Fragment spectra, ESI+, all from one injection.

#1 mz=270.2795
intense, 33-100%: 270.2792 [C17H36NO+ (precursor)] | moderate, 8-33%: 57.0701 [C4H9+]	71.0855 [C5H11+]	158.1539 [C9H20NO+] | faint, 0-8%: 53.0025	67.0331	69.0693	103.0392	119.0844	127.8676	145.8999	199.1780
Interpretation: Ion C17H36NO+, likely [M+H]+ of C17H35NO; structure open. Confidence 0.97. Observed at 10.9 min.
Structure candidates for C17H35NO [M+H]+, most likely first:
0.28 N,N-bis(2-ethylhexyl)formamide, CCCCC(CC)CN(C=O)CC(CC)CCCC
0.06 N,N-dioctylformamide, CCCCCCCCN(C=O)CCCCCCCC
0.04 N-octylnonanamide, CCCCCCCCNC(=O)CCCCCCCC
0.62 other

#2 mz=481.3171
intense, 33-100%: 89.0598	133.0859 | moderate, 8-33%: 87.0442 [C4H7O2+]	99.0807 [C6H11O+]	177.1120 | faint, 0-8%: 73.0284	81.0700 [C6H9+]	107.0706	131.0700 [C6H11O3+]	143.1068 [C8H15O2+]	195.1227	221.1388	235.1544	239.1494 [C10H23O6+]	283.1747	327.2029	371.2285	464.2914
Interpretation: The ion is best explained as C27H45O7+. Observed at 4.4 min.

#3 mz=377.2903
intense, 33-100%: 69.0699 [C5H9+]	81.0700 [C6H9+]	85.0649 [C5H9O+]	93.0701 [C7H9+]	95.0858 [C7H11+]	99.0807 [C6H11O+]	107.0859 [C8H11+]	109.1014 [C8H13+]	119.0857 [C9H11+]	121.1013 [C9H13+]	123.1169 [C9H15+]	129.0911 [C7H13O2+]	133.1012 [C10H13+]	135.1168 [C10H15+]	147.1169 [C11H15+]	149.1325 [C11H17+]	195.1379 [C12H19O2+]	323.2582 [C20H35O3+ (3 H2O lost)]
Interpretation: Ion formula probably C20H41O6+. Confidence 0.82. Observed at 4.3 min.

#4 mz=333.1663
intense, 33-100%: 88.0395 [C3H6NO2+]	120.0656 [C4H10NO3+] | moderate, 8-33%: 71.0855 [C5H11+]	74.0601 [C3H8NO+]	97.0650 [C6H9O+]	99.0807 [C6H11O+]	102.0554 [C4H8NO2+]	130.0497 [C5H8NO3+]	186.1122 [C9H16NO3+]	214.1072 [C10H16NO4+]	217.0821 [C8H13N2O5+]	298.1363	315.1567 [C14H23N2O6+ (H2O lost)] | faint, 0-8%: 56.0497 [C3H6N+]	70.0288 [C3H4NO+]	74.0965 [C4H12N+]	93.0702 [C7H9+]	125.0963 [C8H13O+]
Interpretation: Ion C14H25N2O7+, likely [M+H]+ of C14H24N2O7; structure open. Likely class: Carboxylic acids and derivatives. Confidence 0.98. Observed at 3.7 min.
Structure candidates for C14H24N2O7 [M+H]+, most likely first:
0.19 CCCCCC(=O)NC(CC(=O)O)C(=O)NC(C(=O)O)C(C)O (in silico)
0.81 other

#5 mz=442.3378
intense, 33-100%: 59.0494 [C3H7O+]	74.0965	117.0913 [C6H13O2+]	130.1591 | moderate, 8-33%: 57.0338 [C3H5O+]	175.1329 [C9H19O3+] | faint, 0-8%: 97.0650 [C6H9O+]	99.0446 [C5H7O2+]	99.0807 [C6H11O+]	100.1124	109.0650 [C7H9O+]	115.0755 [C6H11O2+]	119.0493 [C8H7O+]	120.0528	123.0807 [C8H11O+]	125.0962	233.1748 [C12H25O4+]	425.3098 [C21H45O8+ (NH3 lost)]
Interpretation: Composition C21H48NO8+; not identified further. Likely class: Organooxygen compounds. Confidence 0.97. Observed at 5.3 min.

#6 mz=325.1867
intense, 33-100%: 81.0701 [C6H9+]	89.0599 [C4H9O2+]	99.0808 [C6H11O+]	133.0860 [C6H13O3+] | moderate, 8-33%: 69.0698 [C5H9+]	71.0491 [C4H7O+]	73.0286 [C3H5O2+]	85.0649 [C5H9O+]	87.0442 [C4H7O2+]	97.0652 [C6H9O+]	103.0394 [C4H7O3+]	115.0755 [C6H11O2+]	123.0806 [C8H11O+]	143.1068 [C8H15O2+]	151.0967 [C6H15O4+]	157.0861 [C8H13O3+]	178.1337	307.1746 [C14H27O7+ (H2O lost)]
Interpretation: Ion C14H29O8+, likely [M+H]+ of C14H28O8; structure open. Confidence 0.94. Observed at 3.6 min.

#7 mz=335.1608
intense, 33-100%: 257.1284 [C15H17N2O2+ (C2H6O3 lost)]	285.1235 [C16H17N2O3+ (CH6O2 lost)]	303.1341 [C16H19N2O4+ (CH4O lost)] | faint, 0-8%: 214.1230	229.1337 [C14H17N2O+]	243.1131 [C14H15N2O2+ (C3H8O3 lost)]	259.1443 [C15H19N2O2+ (C2H4O3 lost)]
Interpretation: Ion C17H23N2O5+, likely [M+H]+ of C17H22N2O5; structure open. Confidence 0.93. Observed at 4.4 min.

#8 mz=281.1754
intense, 33-100%: 81.0700 [C6H9+]	95.0858 [C7H11+]	107.0495 [C7H7O+]	109.1015 [C8H13+]	121.1013 [C9H13+]	123.1170 [C9H15+]	137.1324 [C10H17+]	221.1538 [C14H21O2+ (C2H4O2 lost)]	263.1642 [C16H23O3+ (H2O lost)]	281.1753 [C16H25O4+ (precursor)] | moderate, 8-33%: 69.0699 [C5H9+]	71.0856 [C5H11+]	85.0650 [C5H9O+]	93.0702 [C7H9+]	99.0808 [C6H11O+]	107.0859 [C8H11+]	165.1636 [C12H21+]	245.1536 [C16H21O2+ (2 H2O lost)]
Interpretation: Composition C16H25O4+; not identified further. Confidence 1.00. Observed at 5.2 min.

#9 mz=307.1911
intense, 33-100%: 81.0700 [C6H9+]	95.0858 [C7H11+]	107.0859 [C8H11+]	109.1015 [C8H13+]	119.0857 [C9H11+]	121.1014 [C9H13+]	133.1012 [C10H13+]	135.0806 [C9H11O+]	145.1013 [C11H13+]	147.1171 [C11H15+]	149.0962 [C10H13O+]	159.1170 [C12H15+]	187.1116 [C13H15O+]	205.1222	243.1749 [C17H23O+ (CH2O2 + H2O lost)]	271.1696 [C18H23O2+ (2 H2O lost)]	289.1804 [C18H25O3+ (H2O lost)]	307.1912 [C18H27O4+ (precursor)]
Interpretation: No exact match. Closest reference: FA 18:2;O3 ([M+H-2H2O]+ 293.2111), shifted by +13.9793 (+O -H2). That gives C18H27O4+. Treat the relationship as a lead only. Observed at 4.2 min.

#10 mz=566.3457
intense, 33-100%: 89.0599 [C4H9O2+]	133.0859 [C6H13O3+]	267.1511	549.3177 [C27H50O9P+ (NH3 lost)] | moderate, 8-33%: 57.0701 [C4H9+]	74.0965 [C4H12N+]	130.1588 [C8H20N+]	177.1121 [C8H17O4+]	183.0571	311.1772 [C17H28O3P+]	355.2035 | faint, 0-8%: 87.0441	155.0257	169.0414	199.0517 [C9H12O3P+]	221.1392	227.2004 [C14H27O2+]	566.3476 [C27H53NO9P+ (precursor)]
Interpretation: Level 4: C27H53NO9P+. Observed at 8.6 min.

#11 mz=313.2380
intense, 33-100%: 81.0700 [C6H9+]	85.0649 [C5H9O+]	95.0858 [C7H11+]	97.0650 [C6H9O+]	107.0857 [C8H11+]	109.0653 [C7H9O+]	109.1015 [C8H13+]	121.1013 [C9H13+]	123.0806 [C8H11O+]	123.1170 [C9H15+]	125.0962 [C8H13O+]	133.1012 [C10H13+]	135.1166 [C10H15+]	147.1169 [C11H15+]	169.0862 [C9H13O3+]	173.1322	259.1702	277.2159 [C18H29O2+ (2 H2O lost)]
Interpretation: Composition C18H33O4+; not identified further. Confidence 1.00. Observed at 4.9 min.

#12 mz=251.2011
intense, 33-100%: 59.0493 [C3H7O+]	81.0700 [C6H9+]	95.0858 [C7H11+]	99.0443 [C5H7O2+]	107.0858 [C8H11+]	109.1014 [C8H13+]	121.1013 [C9H13+]	123.1169 [C9H15+]	137.1324 [C10H17+]	191.1792 [C14H23+ (C2H4O2 lost)]	215.1795 [C16H23+ (2 H2O lost)]	233.1900 [C16H25O+ (H2O lost)]	251.2009 [C16H27O2+ (precursor)] | moderate, 8-33%: 111.0443 [C6H7O2+]	123.0805 [C8H11O+]	135.1168 [C10H15+]	167.1066 [C10H15O2+ (C6H12 lost)]	195.1378 [C12H19O2+ (C4H8 lost)]
Interpretation: Composition C16H27O2+; not identified further. Likely class: Fatty Acyls. Confidence 1.00. Observed at 4.6 min.

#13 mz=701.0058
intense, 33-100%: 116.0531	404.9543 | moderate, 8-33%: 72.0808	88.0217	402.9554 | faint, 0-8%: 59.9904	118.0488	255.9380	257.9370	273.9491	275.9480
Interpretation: No annotation. Observed at 7.9 min.

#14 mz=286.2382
intense, 33-100%: 81.0700 [C6H9+]	251.2008 [C16H27O2+ (H2O + NH3 lost)]	269.2113 [C16H29O3+ (NH3 lost)] | moderate, 8-33%: 99.0444 [C5H7O2+]	99.0808 [C6H11O+]	109.1016 [C8H13+]	135.1168 [C10H15+]	177.1270	233.1904 [C16H25O+ (2 H2O + NH3 lost)] | faint, 0-8%: 95.0858 [C7H11+]	107.0860 [C8H11+]	117.0548 [C5H9O3+]	149.1326 [C11H17+]	153.0911 [C9H13O2+]	153.1275 [C10H17O+]	191.1793 [C14H23+ (C2H9NO3 lost)]	195.1384	215.1802 [C16H23+ (H9NO3 lost)]
Interpretation: Composition C16H32NO3+; not identified further. Confidence 0.99. Observed at 7.4 min.

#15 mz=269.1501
intense, 33-100%: 84.0809 [C5H10N+]	223.1443 [C12H19N2O2+ (CH2O2 lost)]	269.1504 [C13H21N2O4+ (precursor)] | moderate, 8-33%: 125.0597 [C7H9O2+]	178.1224 [C11H16NO+ (C2H5NO3 lost)]	205.1346 [C12H17N2O+ (CH2O2 + H2O lost)] | faint, 0-8%: 93.0700	97.0650	101.0601	109.0652	111.0443	123.0805	165.0910 [C10H13O2+]	187.1117	191.1062	233.1171	251.1272
Interpretation: Ion C13H21N2O4+, likely [M+H]+ of C13H20N2O4; structure open. Likely class: Carboxylic acids and derivatives. Confidence 0.93. Observed at 3.5 min.
Structure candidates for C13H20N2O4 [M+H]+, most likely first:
0.10 C#CC1CCOC1C(=O)NCCCCC(N)C(=O)O
0.90 other

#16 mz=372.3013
intense, 33-100%: 72.0808 [C4H10N+]	372.3013 [C23H38N3O+ (precursor)] | moderate, 8-33%: 58.0654 [C3H8N+]	74.0964 [C4H12N+] | faint, 0-8%: 86.0965	88.0758	90.0916	283.2172 [C19H27N2+ (C4H11NO lost)]
Interpretation: Formula only (level 4): C23H37N3O, [M+H]+. Observed at 8.7 min.

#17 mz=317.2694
intense, 33-100%: 71.0492 [C4H7O+]	81.0700 [C6H9+]	95.0857 [C7H11+]	107.0858 [C8H11+]	109.1014 [C8H13+]	121.1013 [C9H13+]	123.1169 [C9H15+]	149.1326 [C11H17+]	177.1637	281.2478 [C18H33O2+ (2 H2O lost)] | moderate, 8-33%: 69.0699 [C5H9+]	85.0649 [C5H9O+]	93.0701 [C7H9+]	119.0858 [C9H11+]	135.1167 [C10H15+]	137.1324 [C10H17+]	245.2264 [C18H29+ (H8O4 lost)]	263.2375 [C18H31O+ (3 H2O lost)]
Interpretation: Ion C18H37O4+, likely [M+H]+ of C18H36O4; structure open. Confidence 0.94. Observed at 5.4 min.

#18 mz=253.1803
intense, 33-100%: 85.0649 [C5H9O+]	111.0807 [C7H11O+]	125.0962 [C8H13O+]	253.1799 [C15H25O3+ (precursor)] | moderate, 8-33%: 93.0702 [C7H9+]	97.0651 [C6H9O+]	99.0443	99.0807 [C6H11O+]	107.0858 [C8H11+]	113.0599 [C6H9O2+]	135.1167 [C10H15+]	149.1325 [C11H17+]	159.1168 [C12H15+ (C3H10O3 lost)]	175.1481 [C13H19+ (C2H6O3 lost)]	177.1273 [C12H17O+ (C3H8O2 lost)]	195.1378	217.1588 [C15H21O+ (2 H2O lost)]	235.1694 [C15H23O2+ (H2O lost)]
Interpretation: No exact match. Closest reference: 5-hydroxyculmorin, CC1(C)C(O)CCC2(C)C3C(O)CC2(C)C(O)C31 ([M+H-H2O]+ 237.1849), shifted by +15.9949 (+O). That gives C15H25O3+. The link is tentative. Observed at 4.8 min.

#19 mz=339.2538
intense, 33-100%: 81.0700 [C6H9+]	85.0650 [C5H9O+]	93.0701 [C7H9+]	95.0858 [C7H11+]	99.0443	107.0858 [C8H11+]	109.1015 [C8H13+]	111.0807 [C7H11O+]	119.0856 [C9H11+]	121.1013 [C9H13+]	125.0961 [C8H13O+]	133.1011 [C10H13+]	147.1170 [C11H15+]	151.1120 [C10H15O+]	175.1480 [C13H19+]	303.2324	321.2428	339.2495 [C20H35O4+ (precursor)]
Interpretation: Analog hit: Grindelic acid | CC1=CCC2C(C)(C)CCCC2(C)C12CCC(C)(CC(=O)O)O2 | [M+H]+ | delta +18.0106 | +H2O. That gives C20H35O4+. The link is tentative. Observed at 5.0 min.

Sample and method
Source given for the study: Cyanobacteria
Instrument: Q Exactive
Study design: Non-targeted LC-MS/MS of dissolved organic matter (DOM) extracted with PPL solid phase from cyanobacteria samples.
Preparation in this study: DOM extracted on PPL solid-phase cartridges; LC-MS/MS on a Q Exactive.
Extract: PPL solid phase extraction
Material: dissolved organic matter PPL extract
Title: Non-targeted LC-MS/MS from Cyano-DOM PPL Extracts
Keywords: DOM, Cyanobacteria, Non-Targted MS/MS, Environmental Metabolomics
